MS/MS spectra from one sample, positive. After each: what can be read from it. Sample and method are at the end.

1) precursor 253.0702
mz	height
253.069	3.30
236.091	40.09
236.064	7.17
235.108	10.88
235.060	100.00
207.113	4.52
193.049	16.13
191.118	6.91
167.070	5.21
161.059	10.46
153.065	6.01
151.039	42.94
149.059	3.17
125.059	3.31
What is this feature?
Likely formula C12H12O6 ([M+H]+, ion C12H13O6+). Confidence 0.95. Observed at 169 s.
Possible structures for C12H12O6 [M+H]+ (probability): Cc1cc(O)cc2c1C(=O)CC(O)(CC(=O)O)O2 (in silico) 10%; 5-(2,4-dihydroxy-6-methylphenyl)-3,5-dioxopentanoic acid, Cc1cc(O)cc(O)c1C(=O)CC(=O)CC(=O)O 6%; CC1(O)CC(=O)c2c(CC(=O)O)cc(O)cc2O1 (in silico) 6%; none of these 78%
Peak assignments: 151.039 C8H7O3+ (loss of C4H6O3); 161.059 C10H9O2+ (loss of C2H4O4); 167.070 C9H11O3+ (loss of C3H2O3); 193.049 C10H9O4+ (loss of C2H4O2); 235.060 C12H11O5+ (loss of H2O); 253.069 precursor

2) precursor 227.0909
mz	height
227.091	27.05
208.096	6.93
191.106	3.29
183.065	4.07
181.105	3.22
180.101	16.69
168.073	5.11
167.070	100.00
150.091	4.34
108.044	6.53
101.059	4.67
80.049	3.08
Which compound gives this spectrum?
Likely formula C11H14O5 ([M+H]+, ion C11H15O5+). Confidence 0.92. Observed at 169 s.
Peak assignments: 101.059 C5H9O2+ (loss of C6H6O3); 167.070 C9H11O3+ (loss of C2H4O2); 183.065 C9H11O4+ (loss of C2H4O); 227.091 precursor

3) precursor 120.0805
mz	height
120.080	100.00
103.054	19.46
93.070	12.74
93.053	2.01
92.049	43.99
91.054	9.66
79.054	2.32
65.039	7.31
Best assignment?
The ion is C8H10N+. Confidence 1.00. Observed at 170 s.
Peak assignments: 65.039 C5H5+ (loss of C3H5N); 79.054 C6H7+ (loss of C2H3N); 91.054 C7H7+ (loss of CH3N); 92.049 C6H6N+ (loss of C2H4); 93.070 C7H9+ (loss of HCN); 103.054 C8H7+ (loss of NH3); 120.080 precursor

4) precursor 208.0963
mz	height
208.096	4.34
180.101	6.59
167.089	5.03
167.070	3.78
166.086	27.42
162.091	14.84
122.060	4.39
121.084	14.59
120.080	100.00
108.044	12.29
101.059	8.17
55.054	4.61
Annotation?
The ion is C11H14NO3+. Likely class: Carboxylic acids and derivatives. Confidence 1.00. Observed at 171 s.
Peak assignments: 55.054 C4H7+ (loss of C7H7NO3); 101.059 C5H9O2+ (loss of C6H5NO); 108.044 C6H6NO+ (loss of C5H8O2); 120.080 C8H10N+ (loss of C3H4O3); 122.060 C7H8NO+ (loss of C4H6O2); 162.091 C10H12NO+ (loss of CH2O2); 166.086 C9H12NO2+ (loss of C2H2O); 180.101 C10H14NO2+ (loss of CO); 208.096 precursor

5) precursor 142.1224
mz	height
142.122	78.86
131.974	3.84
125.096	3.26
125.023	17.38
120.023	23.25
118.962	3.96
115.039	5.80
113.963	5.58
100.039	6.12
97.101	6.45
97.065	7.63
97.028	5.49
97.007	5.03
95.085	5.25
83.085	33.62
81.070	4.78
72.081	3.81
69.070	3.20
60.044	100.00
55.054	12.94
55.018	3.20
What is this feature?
Likely formula C8H15NO ([M+H]+, ion C8H16NO+). Confidence 0.91. Observed at 172 s.
Possible structures for C8H15NO [M+H]+ (probability): N-Cyclohexylacetamide, CC(=O)NC1CCCCC1 47%; none of these 53%
Peak assignments: 55.054 C4H7+ (loss of C4H9NO); 60.044 C2H6NO+ (loss of C6H10); 81.070 C6H9+ (loss of C2H7NO); 83.085 C6H11+ (loss of C2H5NO); 95.085 C7H11+ (loss of CH5NO); 97.065 C6H9O+ (loss of C2H7N); 97.101 C7H13+ (loss of CH3NO); 142.122 precursor

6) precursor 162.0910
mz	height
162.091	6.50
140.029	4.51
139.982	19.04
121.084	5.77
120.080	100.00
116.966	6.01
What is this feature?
The ion is C10H12NO+. Confidence 1.00. Observed at 172 s.
Peak assignments: 120.080 C8H10N+ (loss of C2H2O); 162.091 precursor

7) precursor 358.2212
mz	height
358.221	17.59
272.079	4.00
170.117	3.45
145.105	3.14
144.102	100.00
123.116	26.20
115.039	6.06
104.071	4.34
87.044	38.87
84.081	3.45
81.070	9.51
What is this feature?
The ion is C18H32NO6+. Confidence 0.91. Observed at 173 s.
Peak assignments: 81.070 C6H9+; 87.044 C4H7O2+; 104.071 C4H10NO2+; 115.039 C5H7O3+; 123.116 C9H15+; 144.102 C7H14NO2+; 358.221 precursor

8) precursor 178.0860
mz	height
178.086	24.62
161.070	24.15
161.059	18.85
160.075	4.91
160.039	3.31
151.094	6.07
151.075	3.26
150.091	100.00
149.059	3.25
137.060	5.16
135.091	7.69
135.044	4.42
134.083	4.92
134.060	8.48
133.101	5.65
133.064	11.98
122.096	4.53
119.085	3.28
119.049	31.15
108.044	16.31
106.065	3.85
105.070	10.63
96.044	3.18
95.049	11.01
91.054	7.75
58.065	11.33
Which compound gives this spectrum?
The ion is C10H12NO2+. Confidence 1.00. Observed at 176 s.
Peak assignments: 58.065 C3H8N+ (loss of C7H4O2); 91.054 C7H7+ (loss of C3H5NO2); 95.049 C6H7O+ (loss of C4H5NO); 105.070 C8H9+ (loss of C2H3NO2); 108.044 C6H6NO+ (loss of C4H6O); 119.049 C8H7O+ (loss of C2H5NO); 122.096 C8H12N+ (loss of C2O2); 133.064 C9H9O+ (loss of CH3NO); 134.060 C8H8NO+ (loss of C2H4O); 135.044 C8H7O2+ (loss of C2H5N); 137.060 C8H9O2+ (loss of C2H3N); 150.091 C9H12NO+ (loss of CO); 160.075 C10H10NO+ (loss of H2O); 161.059 C10H9O2+ (loss of NH3); 178.086 precursor

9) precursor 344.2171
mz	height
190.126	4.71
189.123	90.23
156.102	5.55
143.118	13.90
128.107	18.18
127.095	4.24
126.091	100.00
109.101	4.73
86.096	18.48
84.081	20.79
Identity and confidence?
Likely formula C16H29N3O5 ([M+H]+, ion C16H30N3O5+). Likely class: Carboxylic acids and derivatives. Confidence 1.00. Observed at 177 s.
Possible structures for C16H29N3O5 [M+H]+ (probability): CC(=O)NCCCCC(NC(=O)C(CC(C)C)NC(C)=O)C(=O)O (in silico) 15%; CCC(C)C(NC(C)=O)C(=O)NC(CCCCNC(C)=O)C(=O)O (in silico) 4%; none of these 81%
Peak assignments: 84.081 C5H10N+; 86.096 C5H12N+; 109.101 C8H13+; 126.091 C7H12NO+; 128.107 C7H14NO+; 143.118 C7H15N2O+; 156.102 C8H14NO2+ (loss of C8H16N2O3); 189.123 C8H17N2O3+ (loss of C8H13NO2)

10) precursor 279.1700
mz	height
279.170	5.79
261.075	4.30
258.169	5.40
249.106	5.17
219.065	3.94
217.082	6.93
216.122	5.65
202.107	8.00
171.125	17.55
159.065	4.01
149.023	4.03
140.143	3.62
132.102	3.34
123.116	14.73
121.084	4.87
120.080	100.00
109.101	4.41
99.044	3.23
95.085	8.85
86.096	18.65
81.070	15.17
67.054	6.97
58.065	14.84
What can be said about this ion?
Likely formula C15H22N2O3 ([M+H]+, ion C15H23N2O3+). Likely class: Carboxylic acids and derivatives. Confidence 0.99. Observed at 178 s.
Peak assignments: 58.065 C3H8N+; 67.054 C5H7+; 81.070 C6H9+ (loss of C9H14N2O3); 86.096 C5H12N+ (loss of C10H11NO3); 95.085 C7H11+ (loss of C8H12N2O3); 109.101 C8H13+ (loss of C7H10N2O3); 120.080 C8H10N+ (loss of C7H13NO3); 123.116 C9H15+ (loss of C6H8N2O3); 149.023 C8H5O3+ (loss of C7H18N2); 279.170 precursor

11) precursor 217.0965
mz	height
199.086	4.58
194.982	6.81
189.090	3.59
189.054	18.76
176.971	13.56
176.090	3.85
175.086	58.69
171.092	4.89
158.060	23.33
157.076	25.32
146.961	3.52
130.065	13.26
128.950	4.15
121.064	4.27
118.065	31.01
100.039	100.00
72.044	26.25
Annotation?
The ion is C12H13N2O2+. Confidence 1.00. Observed at 181 s.
Peak assignments: 72.044 C3H6NO+ (loss of C9H7NO); 100.039 C4H6NO2+ (loss of C8H7N); 118.065 C8H8N+ (loss of C4H5NO2); 121.064 C8H9O+ (loss of C4H4N2O); 130.065 C9H8N+ (loss of C3H5NO2); 157.076 C10H9N2+ (loss of C2H4O2); 158.060 C10H8NO+ (loss of C2H5NO); 171.092 C11H11N2+ (loss of CH2O2); 175.086 C10H11N2O+ (loss of C2H2O); 199.086 C12H11N2O+ (loss of H2O)

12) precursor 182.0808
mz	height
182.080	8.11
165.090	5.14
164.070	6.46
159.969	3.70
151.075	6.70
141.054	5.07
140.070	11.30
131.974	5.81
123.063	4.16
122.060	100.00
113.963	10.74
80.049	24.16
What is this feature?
Likely formula C9H11NO3 ([M+H]+, ion C9H12NO3+). Confidence 0.99. Observed at 184 s.
Peak assignments: 80.049 C5H6N+ (loss of C4H6O3); 122.060 C7H8NO+ (loss of C2H4O2); 140.070 C7H10NO2+ (loss of C2H2O); 141.054 C7H9O3+ (loss of C2H3N); 164.070 C9H10NO2+ (loss of H2O); 182.080 precursor

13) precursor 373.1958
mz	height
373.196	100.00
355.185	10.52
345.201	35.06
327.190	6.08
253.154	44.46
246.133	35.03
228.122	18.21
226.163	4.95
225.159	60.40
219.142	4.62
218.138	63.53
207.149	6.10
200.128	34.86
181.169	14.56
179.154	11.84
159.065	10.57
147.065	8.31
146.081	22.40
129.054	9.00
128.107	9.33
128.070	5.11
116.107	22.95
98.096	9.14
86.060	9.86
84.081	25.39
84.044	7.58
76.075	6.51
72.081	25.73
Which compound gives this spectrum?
Likely formula C17H28N2O7 ([M+H]+, ion C17H29N2O7+). Confidence 0.85. Observed at 186 s.
Peak assignments: 72.081 C4H10N+; 76.075 C3H10NO+; 84.044 C4H6NO+; 84.081 C5H10N+; 86.060 C4H8NO+; 98.096 C6H12N+; 116.107 C6H14NO+; 128.070 C6H10NO2+; 128.107 C7H14NO+; 129.054 C6H9O3+; 146.081 C6H12NO3+; 147.065 C6H11O4+; 159.065 C7H11O4+; 179.154 C11H19N2+ (loss of C6H10O7); 181.169 C11H21N2+ (loss of C6H8O7); 200.128 C10H18NO3+ (loss of C7H11NO4); 207.149 C12H19N2O+ (loss of C5H10O6); 218.138 C10H20NO4+ (loss of C7H9NO3); 225.159 C12H21N2O2+ (loss of C5H8O5); 228.122 C11H18NO4+ (loss of C6H11NO3); 246.133 C11H20NO5+ (loss of C6H9NO2); 253.154 C13H21N2O3+ (loss of C4H8O4); 327.190 C16H27N2O5+ (loss of CH2O2); 345.201 C16H29N2O6+ (loss of CO); 355.185 C17H27N2O6+ (loss of H2O); 373.196 precursor

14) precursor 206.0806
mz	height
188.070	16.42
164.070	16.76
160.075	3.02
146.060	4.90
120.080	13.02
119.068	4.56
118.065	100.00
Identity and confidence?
Likely formula C11H11NO3 ([M+H]+, ion C11H12NO3+). Confidence 0.86. Observed at 187 s.
Possible structures (probability): 2-acetamido-3-phenylprop-2-enoic acid, CC(=O)NC(=Cc1ccccc1)C(=O)O as [M+H]+ 30%; 2-acetamido-3-hydroxy-3-phenylpropanoic acid, CC(=O)NC(C(=O)O)C(O)c1ccccc1 as [M+H-H2O]+ 4%; 3-acetamido-2-phenylprop-2-enoic acid, CC(=O)NC=C(C(=O)O)c1ccccc1 as [M+H]+ 3%; none of these 63%
Peak assignments: 118.065 C8H8N+ (loss of C3H4O3); 120.080 C8H10N+ (loss of C3H2O3); 146.060 C9H8NO+ (loss of C2H4O2); 164.070 C9H10NO2+ (loss of C2H2O); 188.070 C11H10NO2+ (loss of H2O)

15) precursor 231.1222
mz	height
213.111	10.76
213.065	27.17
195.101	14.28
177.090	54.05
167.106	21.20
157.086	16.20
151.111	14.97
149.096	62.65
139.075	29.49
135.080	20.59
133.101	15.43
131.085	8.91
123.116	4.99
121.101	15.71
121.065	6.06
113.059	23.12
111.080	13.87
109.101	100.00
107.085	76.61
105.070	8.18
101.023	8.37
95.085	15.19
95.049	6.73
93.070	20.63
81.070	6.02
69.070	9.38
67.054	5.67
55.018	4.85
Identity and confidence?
Likely formula C11H18O5 ([M+H]+, ion C11H19O5+). Confidence 0.91. Observed at 187 s.
Peak assignments: 55.018 C3H3O+ (loss of C8H16O4); 67.054 C5H7+ (loss of C6H12O5); 69.070 C5H9+ (loss of C6H10O5); 81.070 C6H9+ (loss of C5H10O5); 93.070 C7H9+ (loss of C4H10O5); 95.049 C6H7O+ (loss of C5H12O4); 95.085 C7H11+ (loss of C4H8O5); 101.023 C4H5O3+ (loss of C7H14O2); 105.070 C8H9+ (loss of C3H10O5); 107.085 C8H11+ (loss of C3H8O5); 109.101 C8H13+ (loss of C3H6O5); 111.080 C7H11O+ (loss of C4H8O4); 113.059 C6H9O2+ (loss of C5H10O3); 121.065 C8H9O+ (loss of C3H10O4); 121.101 C9H13+ (loss of C2H6O5); 123.116 C9H15+ (loss of C2H4O5); 131.085 C10H11+ (loss of CH8O5); 133.101 C10H13+ (loss of CH6O5); 135.080 C9H11O+ (loss of C2H8O4); 139.075 C8H11O2+ (loss of C3H8O3); 149.096 C10H13O+ (loss of CH6O4); 151.111 C10H15O+ (loss of CH4O4); 157.086 C8H13O3+ (loss of C3H6O2); 167.106 C10H15O2+ (loss of CH2O2 + H2O); 177.090 C11H13O2+ (loss of 3 H2O); 195.101 C11H15O3+ (loss of 2 H2O); 213.111 C11H17O4+ (loss of H2O)

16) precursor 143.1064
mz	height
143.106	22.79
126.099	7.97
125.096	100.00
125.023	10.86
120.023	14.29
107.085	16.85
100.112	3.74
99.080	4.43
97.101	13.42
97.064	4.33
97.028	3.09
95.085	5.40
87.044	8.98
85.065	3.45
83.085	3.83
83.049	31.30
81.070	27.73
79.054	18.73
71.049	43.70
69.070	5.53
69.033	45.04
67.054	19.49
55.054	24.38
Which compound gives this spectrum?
The ion is C8H15O2+. Confidence 0.98. Observed at 188 s.
Peak assignments: 55.054 C4H7+ (loss of C4H8O2); 67.054 C5H7+ (loss of C3H8O2); 69.033 C4H5O+ (loss of C4H10O); 69.070 C5H9+ (loss of C3H6O2); 71.049 C4H7O+ (loss of C4H8O); 79.054 C6H7+ (loss of C2H8O2); 81.070 C6H9+ (loss of C2H6O2); 83.049 C5H7O+ (loss of C3H8O); 87.044 C4H7O2+ (loss of C4H8); 95.085 C7H11+ (loss of CH4O2); 97.064 C6H9O+ (loss of C2H6O); 97.101 C7H13+ (loss of CH2O2); 99.080 C6H11O+ (loss of C2H4O); 107.085 C8H11+ (loss of 2 H2O); 125.096 C8H13O+ (loss of H2O); 143.106 precursor

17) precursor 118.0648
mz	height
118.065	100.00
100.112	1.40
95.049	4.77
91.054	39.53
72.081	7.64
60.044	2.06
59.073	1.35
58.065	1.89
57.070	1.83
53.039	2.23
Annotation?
The ion is C8H8N+. Confidence 1.00. Observed at 188 s.
Peak assignments: 53.039 C4H5+ (loss of C4H3N); 91.054 C7H7+ (loss of HCN); 118.065 precursor

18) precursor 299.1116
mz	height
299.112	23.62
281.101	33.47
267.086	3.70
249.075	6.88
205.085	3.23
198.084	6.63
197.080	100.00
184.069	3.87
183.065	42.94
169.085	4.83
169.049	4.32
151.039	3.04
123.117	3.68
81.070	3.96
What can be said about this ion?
The ion is C14H19O7+. Confidence 1.00. Observed at 188 s.
Peak assignments: 169.049 C8H9O4+ (loss of C6H10O3); 169.085 C9H13O3+ (loss of C5H6O4); 183.065 C9H11O4+ (loss of C5H8O3); 197.080 C10H13O4+ (loss of C4H6O3); 249.075 C13H13O5+ (loss of CH6O2); 281.101 C14H17O6+ (loss of H2O); 299.112 precursor

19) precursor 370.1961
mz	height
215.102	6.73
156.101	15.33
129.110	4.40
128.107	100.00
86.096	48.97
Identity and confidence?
Likely formula C17H27N3O6 ([M+H]+, ion C17H28N3O6+). Likely class: Carboxylic acids and derivatives. Confidence 0.86. Observed at 191 s.
Peak assignments: 86.096 C5H12N+; 128.107 C7H14NO+; 156.101 C8H14NO2+; 215.102 C9H15N2O4+ (loss of C8H13NO2)

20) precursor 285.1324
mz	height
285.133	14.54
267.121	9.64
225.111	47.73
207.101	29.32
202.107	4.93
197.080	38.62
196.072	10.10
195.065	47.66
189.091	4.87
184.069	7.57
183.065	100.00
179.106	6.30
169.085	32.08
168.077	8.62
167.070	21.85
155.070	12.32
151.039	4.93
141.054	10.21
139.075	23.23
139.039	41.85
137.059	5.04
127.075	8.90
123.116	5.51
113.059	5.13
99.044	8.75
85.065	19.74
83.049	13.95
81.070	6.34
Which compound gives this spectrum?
Likely formula C14H20O6 ([M+H]+, ion C14H21O6+). Confidence 0.99. Observed at 191 s.
Peak assignments: 81.070 C6H9+; 83.049 C5H7O+; 85.065 C5H9O+; 99.044 C5H7O2+ (loss of C9H14O4); 113.059 C6H9O2+ (loss of C8H12O4); 123.116 C9H15+ (loss of C5H6O6); 127.075 C7H11O2+ (loss of C7H10O4); 137.059 C8H9O2+ (loss of C6H12O4); 139.039 C7H7O3+ (loss of C7H14O3); 139.075 C8H11O2+ (loss of C6H10O4); 141.054 C7H9O3+ (loss of C7H12O3); 151.039 C8H7O3+ (loss of C6H14O3); 155.070 C8H11O3+ (loss of C6H10O3); 167.070 C9H11O3+ (loss of C5H10O3); 169.085 C9H13O3+ (loss of C5H8O3); 179.106 C11H15O2+ (loss of C3H6O4); 183.065 C9H11O4+ (loss of C5H10O2); 189.091 C12H13O2+ (loss of C2H8O4); 195.065 C10H11O4+ (loss of C4H10O2); 196.072 C10H12O4+•; 197.080 C10H13O4+ (loss of C4H8O2); 207.101 C12H15O3+ (loss of C2H6O3); 225.111 C12H17O4+ (loss of C2H4O2); 267.121 C14H19O5+ (loss of H2O); 285.133 precursor

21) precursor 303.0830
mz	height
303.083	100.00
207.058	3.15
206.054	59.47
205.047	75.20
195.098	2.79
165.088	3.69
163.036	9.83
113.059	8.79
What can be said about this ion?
Likely formula C14H16O6 ([M+Na]+, ion C14H16NaO6+). Confidence 0.99. Observed at 192 s.
Possible structures for C14H16O6 [M+Na]+ (probability): COc1cc(C(C)(O)C2OC(=O)C=C2C)oc(=O)c1C (in silico) 14%; COC1=CC(=O)OC2(C)C1C1C(OC)=CC(=O)OC12C 4%; none of these 82%
Peak assignments: 113.059 C6H9O2+ (loss of C8H7NaO4); 163.036 C7H8NaO3+ (loss of C7H8O3); 205.047 C9H10NaO4+ (loss of C5H6O2); 206.054 C9H11NaO4+•; 303.083 precursor

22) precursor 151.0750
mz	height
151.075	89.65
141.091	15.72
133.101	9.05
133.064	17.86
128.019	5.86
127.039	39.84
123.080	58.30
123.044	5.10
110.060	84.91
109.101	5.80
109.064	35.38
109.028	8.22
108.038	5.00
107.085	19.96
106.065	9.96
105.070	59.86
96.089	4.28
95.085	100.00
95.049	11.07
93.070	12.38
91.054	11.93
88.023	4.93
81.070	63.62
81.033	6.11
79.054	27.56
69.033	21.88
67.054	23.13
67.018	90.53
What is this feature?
The ion is C9H11O2+. Confidence 0.98. Observed at 192 s.
Peak assignments: 67.018 C4H3O+ (loss of C5H8O); 67.054 C5H7+ (loss of C4H4O2); 69.033 C4H5O+ (loss of C5H6O); 79.054 C6H7+ (loss of C3H4O2); 81.033 C5H5O+ (loss of C4H6O); 81.070 C6H9+ (loss of C3H2O2); 91.054 C7H7+ (loss of C2H4O2); 93.070 C7H9+ (loss of C2H2O2); 95.049 C6H7O+ (loss of C3H4O); 95.085 C7H11+ (loss of C2O2); 105.070 C8H9+ (loss of CH2O2); 107.085 C8H11+ (loss of CO2); 109.028 C6H5O2+ (loss of C3H6); 109.064 C7H9O+ (loss of C2H2O); 123.044 C7H7O2+ (loss of C2H4); 123.080 C8H11O+ (loss of CO); 133.064 C9H9O+ (loss of H2O); 151.075 precursor

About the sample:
Organism: Alternaria
MS platform: Q Exactive
Extract: ethyl acetate
Material: fungal culture extract
Time: 3 weeks
Method: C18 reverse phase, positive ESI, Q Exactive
Study: Chemical and Genetic Fungal Diversity
Keywords: LCMS, ALTERNARIA
